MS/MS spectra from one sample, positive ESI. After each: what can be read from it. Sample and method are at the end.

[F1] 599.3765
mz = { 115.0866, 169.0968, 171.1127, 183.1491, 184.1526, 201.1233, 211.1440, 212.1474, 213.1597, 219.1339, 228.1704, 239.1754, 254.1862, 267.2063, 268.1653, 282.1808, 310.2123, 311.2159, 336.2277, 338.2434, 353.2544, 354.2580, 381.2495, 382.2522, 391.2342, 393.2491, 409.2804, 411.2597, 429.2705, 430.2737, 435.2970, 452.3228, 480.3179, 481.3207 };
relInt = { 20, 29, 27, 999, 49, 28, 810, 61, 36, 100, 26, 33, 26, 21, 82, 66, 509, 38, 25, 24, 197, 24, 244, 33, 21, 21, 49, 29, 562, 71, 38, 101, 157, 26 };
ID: C28H51N6O8+; most likely C28H50N6O8 as [M+H]+. No structure assigned. Class: Polypeptides. Estimated probability 1.00. Eluted at 3.2 min.
Annotated peaks: 480.3179 C24H42N5O5+ (C4H9NO3 lost); 429.2705 C20H37N4O6+ (C8H14N2O2 lost); 310.2123 C16H28N3O3+; 282.1808 C14H24N3O3+; 268.1653 C13H22N3O3+; 219.1339 C9H19N2O4+; 211.1440 C11H19N2O2+; 183.1491 C10H19N2O+

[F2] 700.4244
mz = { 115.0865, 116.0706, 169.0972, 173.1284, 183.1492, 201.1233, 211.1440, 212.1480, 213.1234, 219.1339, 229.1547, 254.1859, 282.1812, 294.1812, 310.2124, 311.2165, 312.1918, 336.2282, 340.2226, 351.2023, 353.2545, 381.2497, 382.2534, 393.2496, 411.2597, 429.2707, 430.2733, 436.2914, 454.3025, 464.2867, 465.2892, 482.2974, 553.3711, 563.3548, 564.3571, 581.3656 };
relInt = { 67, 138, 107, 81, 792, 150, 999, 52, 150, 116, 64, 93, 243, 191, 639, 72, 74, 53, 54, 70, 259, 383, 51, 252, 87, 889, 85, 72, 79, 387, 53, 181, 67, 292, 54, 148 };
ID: C32H58N7O10+; most likely C32H57N7O10 as [M+H]+. No structure assigned. Estimated probability 0.99. Eluted at 3.2 min.
Annotated peaks: 581.3656 C28H49N6O7+ (C4H9NO3 lost); 336.2282 C18H30N3O3+; 310.2124 C16H28N3O3+; 294.1812 C15H24N3O3+; 282.1812 C14H24N3O3+; 254.1859 C13H24N3O2+; 229.1547 C11H21N2O3+; 219.1339 C9H19N2O4+; 213.1234 C10H17N2O3+; 211.1440 C11H19N2O2+; 201.1233 C9H17N2O3+; 183.1492 C10H19N2O+; 173.1284 C8H17N2O2+; 169.0972 C8H13N2O2+; 116.0706 C5H10NO2+; 115.0865 C5H11N2O+

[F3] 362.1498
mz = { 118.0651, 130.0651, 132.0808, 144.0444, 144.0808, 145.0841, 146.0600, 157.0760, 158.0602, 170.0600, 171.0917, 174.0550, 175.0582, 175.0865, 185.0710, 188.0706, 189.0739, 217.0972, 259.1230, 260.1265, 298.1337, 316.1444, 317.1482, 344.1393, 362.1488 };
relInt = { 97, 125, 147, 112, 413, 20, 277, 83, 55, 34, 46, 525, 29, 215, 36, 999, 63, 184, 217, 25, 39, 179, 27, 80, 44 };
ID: C21H20N3O3+; most likely C21H19N3O3 as [M+H]+. No structure assigned. Estimated probability 1.00. Eluted at 3.7 min.
Annotated peaks: 362.1488 C21H20N3O3+ precursor; 344.1393 C21H18N3O2+ (H2O lost); 316.1444 C20H18N3O+ (CH2O2 lost); 259.1230 C18H15N2+ (C3H5NO3 lost); 217.0972 C12H13N2O2+ (C9H7NO lost); 188.0706 C11H10NO2+ (C10H10N2O lost); 175.0865 C10H11N2O+ (C11H9NO2 lost); 174.0550 C10H8NO2+ (C11H12N2O lost); 171.0917 C11H11N2+ (C10H9NO3 lost); 158.0602 C10H8NO+; 157.0760 C10H9N2+; 146.0600 C9H8NO+; 144.0808 C10H10N+; 144.0444 C9H6NO+; 132.0808 C9H10N+; 130.0651 C9H8N+; 118.0651 C8H8N+
Structure candidates for C21H19N3O3 [M+H]+, most likely first: Indole-3-acetyl-L-tryptophan, O=C(Cc1c[nH]c2ccccc12)NC(Cc1c[nH]c2ccccc12)C(=O)O (17%); O=C(CNC(Cc1c[nH]c2ccccc12)C(=O)O)c1c[nH]c2ccccc12 (in silico) (6%); other (77%)

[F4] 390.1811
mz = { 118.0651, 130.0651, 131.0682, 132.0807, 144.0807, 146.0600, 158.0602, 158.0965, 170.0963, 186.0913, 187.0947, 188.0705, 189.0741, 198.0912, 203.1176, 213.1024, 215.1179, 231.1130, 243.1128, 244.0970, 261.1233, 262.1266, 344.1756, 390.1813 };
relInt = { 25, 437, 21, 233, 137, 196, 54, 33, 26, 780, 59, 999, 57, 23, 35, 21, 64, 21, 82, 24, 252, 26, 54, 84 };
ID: C23H24N3O3+; most likely C23H23N3O3 as [M+H]+. No structure assigned. Estimated probability 0.99. Eluted at 4.0 min.
Annotated peaks: 390.1813 C23H24N3O3+ precursor; 344.1756 C22H22N3O+ (CH2O2 lost); 261.1233 C14H17N2O3+ (C9H7N lost); 243.1128 C14H15N2O2+ (C9H9NO lost); 215.1179 C13H15N2O+ (C10H9NO2 lost); 188.0705 C11H10NO2+; 186.0913 C12H12NO+; 158.0602 C10H8NO+; 146.0600 C9H8NO+; 144.0807 C10H10N+; 132.0807 C9H10N+; 130.0651 C9H8N+
Structure candidates for C23H23N3O3 [M+H]+, most likely first: O=C(CCCc1c[nH]c2ccccc12)NC(Cc1c[nH]c2ccccc12)C(=O)O (11%); other (89%)

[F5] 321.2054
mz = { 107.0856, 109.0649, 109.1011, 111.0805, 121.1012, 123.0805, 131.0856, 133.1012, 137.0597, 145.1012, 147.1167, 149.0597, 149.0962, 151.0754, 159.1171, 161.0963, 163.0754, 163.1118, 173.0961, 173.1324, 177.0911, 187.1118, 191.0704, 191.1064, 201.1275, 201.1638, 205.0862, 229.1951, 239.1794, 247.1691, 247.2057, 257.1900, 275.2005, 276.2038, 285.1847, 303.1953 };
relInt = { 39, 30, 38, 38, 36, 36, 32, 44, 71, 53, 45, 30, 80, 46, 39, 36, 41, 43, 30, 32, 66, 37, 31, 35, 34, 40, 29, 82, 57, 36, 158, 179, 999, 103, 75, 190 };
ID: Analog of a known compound (CC(C(=O)O)=C1CCC2(C)CCC(=O)C(C)C2C1=O); mass difference +56.0626, +C4H8. That gives C19H28O4 ([M+H]+). The link is tentative. Eluted at 4.6 min.
Annotated peaks: 303.1953 C19H27O3+ (H2O lost); 285.1847 C19H25O2+ (2 H2O lost); 275.2005 C18H27O2+ (CH2O2 lost); 257.1900 C18H25O+ (CH2O2 + H2O lost); 247.2057 C17H27O+ (C2H2O3 lost); 247.1691 C16H23O2+ (C3H6O2 lost); 239.1794 C18H23+ (CH6O4 lost); 229.1951 C17H25+ (C2H4O4 lost); 201.1638 C15H21+ (C4H8O4 lost); 201.1275 C14H17O+ (C5H12O3 lost); 191.1064 C12H15O2+ (C7H14O2 lost); 177.0911 C11H13O2+ (C8H16O2 lost); 173.1324 C13H17+ (C6H12O4 lost); 173.0961 C12H13O+ (C7H16O3 lost); 163.1118 C11H15O+ (C8H14O3 lost); 161.0963 C11H13O+ (C8H16O3 lost); 159.1171 C12H15+ (C7H14O4 lost); 151.0754 C9H11O2+ (C10H18O2 lost); 149.0962 C10H13O+ (C9H16O3 lost); 147.1167 C11H15+ (C8H14O4 lost); 145.1012 C11H13+ (C8H16O4 lost); 133.1012 C10H13+ (C9H16O4 lost); 131.0856 C10H11+ (C9H18O4 lost); 123.0805 C8H11O+ (C11H18O3 lost); 121.1012 C9H13+; 111.0805 C7H11O+; 109.0649 C7H9O+; 107.0856 C8H11+

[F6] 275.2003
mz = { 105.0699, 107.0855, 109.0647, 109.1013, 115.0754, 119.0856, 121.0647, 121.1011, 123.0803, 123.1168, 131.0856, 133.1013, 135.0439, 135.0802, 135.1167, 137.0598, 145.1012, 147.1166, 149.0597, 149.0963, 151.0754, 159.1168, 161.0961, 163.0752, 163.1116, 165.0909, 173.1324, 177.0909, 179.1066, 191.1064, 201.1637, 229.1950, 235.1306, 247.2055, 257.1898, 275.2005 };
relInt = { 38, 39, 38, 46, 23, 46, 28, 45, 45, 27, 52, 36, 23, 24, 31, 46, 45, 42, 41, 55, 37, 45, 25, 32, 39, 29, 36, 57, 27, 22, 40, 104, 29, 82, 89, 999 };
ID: Ion formula C18H27O2+; adduct and structure open. Estimated probability 1.00. Possibly an in-source product of F5. Eluted at 4.7 min.
Annotated peaks: 275.2005 C18H27O2+ precursor; 257.1898 C18H25O+ (H2O lost); 247.2055 C17H27O+ (CO lost); 229.1950 C17H25+ (CH2O2 lost); 201.1637 C15H21+ (C3H6O2 lost); 191.1064 C12H15O2+ (C6H12 lost); 179.1066 C11H15O2+ (C7H12 lost); 177.0909 C11H13O2+ (C7H14 lost); 173.1324 C13H17+ (C5H10O2 lost); 165.0909 C10H13O2+ (C8H14 lost); 163.1116 C11H15O+ (C7H12O lost); 163.0752 C10H11O2+ (C8H16 lost); 161.0961 C11H13O+ (C7H14O lost); 159.1168 C12H15+ (C6H12O2 lost); 151.0754 C9H11O2+ (C9H16 lost); 149.0963 C10H13O+ (C8H14O lost); 149.0597 C9H9O2+ (C9H18 lost); 147.1166 C11H15+ (C7H12O2 lost); 145.1012 C11H13+ (C7H14O2 lost); 137.0598 C8H9O2+ (C10H18 lost); 135.1167 C10H15+ (C8H12O2 lost); 135.0802 C9H11O+ (C9H16O lost); 135.0439 C8H7O2+ (C10H20 lost); 133.1013 C10H13+ (C8H14O2 lost); 131.0856 C10H11+ (C8H16O2 lost); 123.1168 C9H15+ (C9H12O2 lost); 123.0803 C8H11O+ (C10H16O lost); 121.1011 C9H13+ (C9H14O2 lost); 121.0647 C8H9O+ (C10H18O lost); 119.0856 C9H11+ (C9H16O2 lost); 115.0754 C6H11O2+ (C12H16 lost); 109.1013 C8H13+ (C10H14O2 lost); 109.0647 C7H9O+ (C11H18O lost); 107.0855 C8H11+ (C10H16O2 lost); 105.0699 C8H9+ (C10H18O2 lost)

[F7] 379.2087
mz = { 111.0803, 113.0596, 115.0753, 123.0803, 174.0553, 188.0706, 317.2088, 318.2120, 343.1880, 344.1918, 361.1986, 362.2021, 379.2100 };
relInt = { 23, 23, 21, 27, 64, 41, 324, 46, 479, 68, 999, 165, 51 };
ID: C19H32NaO6+; most likely C19H32O6 as [M+Na]+. No structure assigned. Another ion of the same compound would help confirm this. Estimated probability 0.90. Eluted at 4.7 min.
Annotated peaks: 379.2100 C19H32NaO6+ precursor; 361.1986 C19H30NaO5+ (H2O lost); 317.2088 C18H30NaO3+ (CH2O3 lost)

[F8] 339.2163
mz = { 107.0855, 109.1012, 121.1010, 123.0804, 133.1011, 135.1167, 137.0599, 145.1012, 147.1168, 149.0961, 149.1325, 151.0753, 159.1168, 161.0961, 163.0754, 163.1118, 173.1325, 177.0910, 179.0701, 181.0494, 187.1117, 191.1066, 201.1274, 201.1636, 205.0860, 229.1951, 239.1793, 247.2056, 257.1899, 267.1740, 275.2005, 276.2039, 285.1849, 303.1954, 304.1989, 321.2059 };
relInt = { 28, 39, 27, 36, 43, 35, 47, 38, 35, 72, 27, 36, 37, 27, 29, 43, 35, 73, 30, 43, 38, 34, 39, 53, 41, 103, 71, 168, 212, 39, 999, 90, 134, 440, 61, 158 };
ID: C19H31O5+; most likely C19H30O5 as [M+H]+. No structure assigned. Estimated probability 0.97. Eluted at 4.7 min.
Annotated peaks: 321.2059 C19H29O4+ (H2O lost); 303.1954 C19H27O3+ (2 H2O lost); 285.1849 C19H25O2+ (3 H2O lost); 275.2005 C18H27O2+ (CH2O2 + H2O lost); 257.1899 C18H25O+ (CH6O4 lost); 247.2056 C17H27O+ (C2H4O4 lost); 239.1793 C18H23+ (CH8O5 lost); 229.1951 C17H25+ (C2H6O5 lost); 201.1636 C15H21+ (C4H10O5 lost); 181.0494 C9H9O4+ (C10H22O lost); 177.0910 C11H13O2+ (C8H18O3 lost); 163.1118 C11H15O+ (C8H16O4 lost); 149.0961 C10H13O+ (C9H18O4 lost); 137.0599 C8H9O2+; 133.1011 C10H13+

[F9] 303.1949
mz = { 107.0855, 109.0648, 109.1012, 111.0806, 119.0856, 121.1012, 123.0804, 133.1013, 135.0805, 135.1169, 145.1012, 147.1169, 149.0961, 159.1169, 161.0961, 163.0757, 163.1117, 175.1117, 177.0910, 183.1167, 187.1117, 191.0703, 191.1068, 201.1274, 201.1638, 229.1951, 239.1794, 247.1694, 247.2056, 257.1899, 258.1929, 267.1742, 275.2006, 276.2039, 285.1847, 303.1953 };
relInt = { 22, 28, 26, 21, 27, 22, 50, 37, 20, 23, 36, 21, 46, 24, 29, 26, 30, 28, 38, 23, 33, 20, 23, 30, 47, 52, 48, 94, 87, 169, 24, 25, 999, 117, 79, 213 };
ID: Ion formula C19H27O3+; adduct and structure open. Estimated probability 1.00. Possibly an in-source product of F8. Eluted at 4.7 min.
Annotated peaks: 303.1953 C19H27O3+ precursor; 285.1847 C19H25O2+ (H2O lost); 275.2006 C18H27O2+ (CO lost); 257.1899 C18H25O+ (CH2O2 lost); 247.2056 C17H27O+ (C2O2 lost); 247.1694 C16H23O2+ (C3H4O lost); 239.1794 C18H23+ (CH2O2 + H2O lost); 229.1951 C17H25+ (C2H2O3 lost); 201.1638 C15H21+ (C4H6O3 lost); 149.0961 C10H13O+ (C9H14O2 lost); 123.0804 C8H11O+ (C11H16O2 lost)

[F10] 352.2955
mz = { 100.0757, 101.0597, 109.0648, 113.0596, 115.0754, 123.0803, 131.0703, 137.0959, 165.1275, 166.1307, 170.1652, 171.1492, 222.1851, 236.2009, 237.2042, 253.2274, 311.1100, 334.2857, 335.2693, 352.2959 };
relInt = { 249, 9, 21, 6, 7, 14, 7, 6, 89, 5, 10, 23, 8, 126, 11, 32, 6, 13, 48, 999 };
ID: C20H38N3O2+; most likely C20H37N3O2 as [M+H]+. No structure assigned. Estimated probability 0.90. Eluted at 4.7 min.
Annotated peaks: 352.2959 C20H38N3O2+ precursor; 335.2693 C20H35N2O2+ (NH3 lost); 334.2857 C20H36N3O+ (H2O lost); 253.2274 C15H29N2O+ (C5H9NO lost); 236.2009 C15H26NO+ (C5H12N2O lost); 171.1492 C9H19N2O+ (C11H19NO lost); 165.1275 C11H17O+ (C9H21N3O lost); 123.0803 C8H11O+; 109.0648 C7H9O+; 100.0757 C5H10NO+

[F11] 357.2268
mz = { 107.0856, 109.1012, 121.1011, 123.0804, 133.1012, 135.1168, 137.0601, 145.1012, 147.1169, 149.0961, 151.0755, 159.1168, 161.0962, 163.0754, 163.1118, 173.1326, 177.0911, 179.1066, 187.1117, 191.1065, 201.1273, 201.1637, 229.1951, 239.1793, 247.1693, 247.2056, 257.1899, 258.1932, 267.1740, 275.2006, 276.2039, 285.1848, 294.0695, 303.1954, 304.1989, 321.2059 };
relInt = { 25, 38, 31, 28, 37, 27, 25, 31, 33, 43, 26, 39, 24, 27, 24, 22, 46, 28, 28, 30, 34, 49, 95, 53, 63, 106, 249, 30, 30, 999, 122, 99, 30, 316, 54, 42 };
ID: C19H33O6+; most likely C19H32O6 as [M+H]+. No structure assigned. Estimated probability 0.99. Eluted at 4.7 min.
Annotated peaks: 321.2059 C19H29O4+ (2 H2O lost); 303.1954 C19H27O3+ (3 H2O lost); 285.1848 C19H25O2+ (H8O4 lost); 275.2006 C18H27O2+ (CH6O4 lost); 257.1899 C18H25O+ (CH8O5 lost); 247.2056 C17H27O+ (C2H6O5 lost); 247.1693 C16H23O2+ (C3H10O4 lost); 239.1793 C18H23+ (CH10O6 lost); 229.1951 C17H25+ (C2H8O6 lost); 177.0911 C11H13O2+ (C8H20O4 lost); 149.0961 C10H13O+

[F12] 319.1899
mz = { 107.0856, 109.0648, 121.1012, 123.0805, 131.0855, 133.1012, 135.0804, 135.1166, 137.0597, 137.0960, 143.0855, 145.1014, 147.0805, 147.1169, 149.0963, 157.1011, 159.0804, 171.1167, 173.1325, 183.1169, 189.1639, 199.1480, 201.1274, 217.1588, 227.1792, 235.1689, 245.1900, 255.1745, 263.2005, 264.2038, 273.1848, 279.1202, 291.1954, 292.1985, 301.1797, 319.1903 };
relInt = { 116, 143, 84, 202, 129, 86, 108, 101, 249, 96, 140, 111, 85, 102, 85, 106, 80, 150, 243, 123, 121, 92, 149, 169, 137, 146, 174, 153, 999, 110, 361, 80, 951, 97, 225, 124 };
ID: Ion formula C19H27O4+; adduct and structure open. Estimated probability 1.00. Eluted at 4.8 min.
Annotated peaks: 319.1903 C19H27O4+ precursor; 301.1797 C19H25O3+ (H2O lost); 291.1954 C18H27O3+ (CO lost); 273.1848 C18H25O2+ (CH2O2 lost); 263.2005 C17H27O2+ (C2O2 lost); 255.1745 C18H23O+ (CH2O2 + H2O lost); 245.1900 C17H25O+ (C2H2O3 lost); 235.1689 C15H23O2+ (C4H4O2 lost); 227.1792 C17H23+ (C2H4O4 lost); 217.1588 C15H21O+ (C4H6O3 lost); 201.1274 C14H17O+ (C5H10O3 lost); 199.1480 C15H19+ (C4H8O4 lost); 189.1639 C14H21+ (C5H6O4 lost); 183.1169 C14H15+ (C5H12O4 lost); 173.1325 C13H17+ (C6H10O4 lost); 171.1167 C13H15+ (C6H12O4 lost); 159.0804 C11H11O+ (C8H16O3 lost); 157.1011 C12H13+ (C7H14O4 lost); 149.0963 C10H13O+ (C9H14O3 lost); 147.1169 C11H15+ (C8H12O4 lost); 147.0805 C10H11O+ (C9H16O3 lost); 145.1014 C11H13+ (C8H14O4 lost); 143.0855 C11H11+ (C8H16O4 lost); 137.0960 C9H13O+ (C10H14O3 lost); 137.0597 C8H9O2+ (C11H18O2 lost); 135.1166 C10H15+ (C9H12O4 lost); 135.0804 C9H11O+ (C10H16O3 lost); 133.1012 C10H13+ (C9H14O4 lost); 131.0855 C10H11+ (C9H16O4 lost); 123.0805 C8H11O+ (C11H16O3 lost); 121.1012 C9H13+ (C10H14O4 lost); 109.0648 C7H9O+; 107.0856 C8H11+

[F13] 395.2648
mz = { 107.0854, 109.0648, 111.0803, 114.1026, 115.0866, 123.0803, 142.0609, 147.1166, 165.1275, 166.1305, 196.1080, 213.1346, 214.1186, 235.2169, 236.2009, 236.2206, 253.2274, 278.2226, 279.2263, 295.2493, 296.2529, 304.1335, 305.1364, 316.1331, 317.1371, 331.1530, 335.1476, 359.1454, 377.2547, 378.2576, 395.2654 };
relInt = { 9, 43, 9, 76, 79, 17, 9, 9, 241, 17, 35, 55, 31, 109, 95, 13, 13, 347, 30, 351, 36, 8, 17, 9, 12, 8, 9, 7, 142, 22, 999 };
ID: C20H35N4O4+; most likely C20H34N4O4 as [M+H]+. No structure assigned. Estimated probability 0.97. Eluted at 5.1 min.
Annotated peaks: 395.2654 C20H35N4O4+ precursor; 377.2547 C20H33N4O3+ (H2O lost); 295.2493 C16H31N4O+ (C4H4O3 lost); 278.2226 C16H28N3O+ (C4H7NO3 lost); 236.2009 C15H26NO+ (C5H9N3O3 lost); 235.2169 C15H27N2+ (C5H8N2O4 lost); 214.1186 C9H16N3O3+ (C11H19NO lost); 213.1346 C9H17N4O2+ (C11H18O2 lost); 196.1080 C9H14N3O2+ (C11H21NO2 lost); 165.1275 C11H17O+; 123.0803 C8H11O+; 115.0866 C5H11N2O+; 114.1026 C5H12N3+; 109.0648 C7H9O+

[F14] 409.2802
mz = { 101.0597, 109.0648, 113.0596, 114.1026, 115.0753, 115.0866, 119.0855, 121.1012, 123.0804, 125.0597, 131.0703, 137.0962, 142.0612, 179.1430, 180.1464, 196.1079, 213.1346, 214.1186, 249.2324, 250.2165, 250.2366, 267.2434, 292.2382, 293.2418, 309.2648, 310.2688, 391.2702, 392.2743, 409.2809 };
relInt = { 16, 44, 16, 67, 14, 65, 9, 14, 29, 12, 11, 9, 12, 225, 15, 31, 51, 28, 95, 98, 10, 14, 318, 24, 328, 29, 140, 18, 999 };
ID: C21H37N4O4+; most likely C21H36N4O4 as [M+H]+. No structure assigned. Estimated probability 0.96. Eluted at 5.5 min.
Annotated peaks: 409.2809 C21H37N4O4+ precursor; 391.2702 C21H35N4O3+ (H2O lost); 309.2648 C17H33N4O+ (C4H4O3 lost); 292.2382 C17H30N3O+ (C4H7NO3 lost); 267.2434 C16H31N2O+ (C5H6N2O3 lost); 250.2165 C16H28NO+ (C5H9N3O3 lost); 249.2324 C16H29N2+ (C5H8N2O4 lost); 214.1186 C9H16N3O3+ (C12H21NO lost); 213.1346 C9H17N4O2+ (C12H20O2 lost); 196.1079 C9H14N3O2+; 179.1430 C12H19O+; 123.0804 C8H11O+; 121.1012 C9H13+; 115.0866 C5H11N2O+; 115.0753 C6H11O2+; 114.1026 C5H12N3+; 113.0596 C6H9O2+; 109.0648 C7H9O+; 101.0597 C5H9O2+

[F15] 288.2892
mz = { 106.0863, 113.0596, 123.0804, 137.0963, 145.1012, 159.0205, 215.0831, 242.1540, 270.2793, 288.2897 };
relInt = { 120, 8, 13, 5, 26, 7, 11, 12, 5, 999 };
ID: Ion formula C17H38NO2+; adduct and structure open. Estimated probability 0.98. Eluted at 5.7 min.
Annotated peaks: 288.2897 C17H38NO2+ precursor; 270.2793 C17H36NO+ (H2O lost)

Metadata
Sample origin: Streptomyces sp.
Acquired on: Q Exactive
Time: 14 days
Medium: ISP-2 agar
Extract: methanol
Material: culture extract
Method: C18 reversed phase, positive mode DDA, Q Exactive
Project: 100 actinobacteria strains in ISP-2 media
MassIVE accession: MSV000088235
